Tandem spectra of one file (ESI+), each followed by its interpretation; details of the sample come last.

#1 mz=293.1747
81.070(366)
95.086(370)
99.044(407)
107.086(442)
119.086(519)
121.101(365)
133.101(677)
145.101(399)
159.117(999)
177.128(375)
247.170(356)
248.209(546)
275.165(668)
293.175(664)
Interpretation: Ion formula C17H25O4+; adduct and structure open. (p = 1.00). RT 8.9 min.
Fragment ions: 81.070 = C6H9+; 95.086 = C7H11+ (C10H14O4 lost); 99.044 = C5H7O2+ (C12H18O2 lost); 107.086 = C8H11+ (C9H14O4 lost); 119.086 = C9H11+ (C8H14O4 lost); 121.101 = C9H13+ (C8H12O4 lost); 159.117 = C12H15+ (C5H10O4 lost); 177.128 = C12H17O+ (C5H8O3 lost); 247.170 = C16H23O2+ (CH2O2 lost); 275.165 = C17H23O3+ (H2O lost); 293.175 = C17H25O4+ precursor

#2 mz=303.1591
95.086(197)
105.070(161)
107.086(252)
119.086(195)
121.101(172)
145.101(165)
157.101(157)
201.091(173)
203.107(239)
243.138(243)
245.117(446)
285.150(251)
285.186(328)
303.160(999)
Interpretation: Ion formula C18H23O4+; adduct and structure open. (p = 1.00). RT 8.9 min.
Fragment ions: 95.086 = C7H11+; 105.070 = C8H9+ (C10H14O4 lost); 107.086 = C8H11+ (C10H12O4 lost); 119.086 = C9H11+ (C9H12O4 lost); 121.101 = C9H13+ (C9H10O4 lost); 157.101 = C12H13+ (C6H10O4 lost); 201.091 = C13H13O2+ (C5H10O2 lost); 203.107 = C13H15O2+ (C5H8O2 lost); 243.138 = C16H19O2+ (C2H4O2 lost); 245.117 = C15H17O3+ (C3H6O lost); 303.160 = C18H23O4+ precursor

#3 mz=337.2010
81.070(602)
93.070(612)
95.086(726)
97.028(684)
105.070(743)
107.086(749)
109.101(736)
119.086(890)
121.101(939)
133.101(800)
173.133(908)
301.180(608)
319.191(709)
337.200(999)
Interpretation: Ion formula C19H29O5+; adduct and structure open. (p = 1.00). RT 8.9 min.
Fragment ions: 81.070 = C6H9+; 93.070 = C7H9+; 95.086 = C7H11+; 97.028 = C5H5O2+; 105.070 = C8H9+; 107.086 = C8H11+; 109.101 = C8H13+; 119.086 = C9H11+; 121.101 = C9H13+; 173.133 = C13H17+ (C6H12O5 lost); 301.180 = C19H25O3+ (2 H2O lost); 319.191 = C19H27O4+ (H2O lost); 337.200 = C19H29O5+ precursor

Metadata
Source given for the study: environmental samples
Acquired on: Q Exactive
Study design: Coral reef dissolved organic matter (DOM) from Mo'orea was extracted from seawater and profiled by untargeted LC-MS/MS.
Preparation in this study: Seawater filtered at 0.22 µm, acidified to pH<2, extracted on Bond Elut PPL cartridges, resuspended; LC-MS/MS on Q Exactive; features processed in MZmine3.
Setting: coral reef, Mo'orea
Method: Q Exactive LC-MS/MS, PPL extract
Material: seawater DOM (PPL extract)
Project: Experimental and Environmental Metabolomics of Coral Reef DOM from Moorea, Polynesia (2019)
Keywords: Dissolved organic matter, DOM, Marine metabolomics, Coral reef
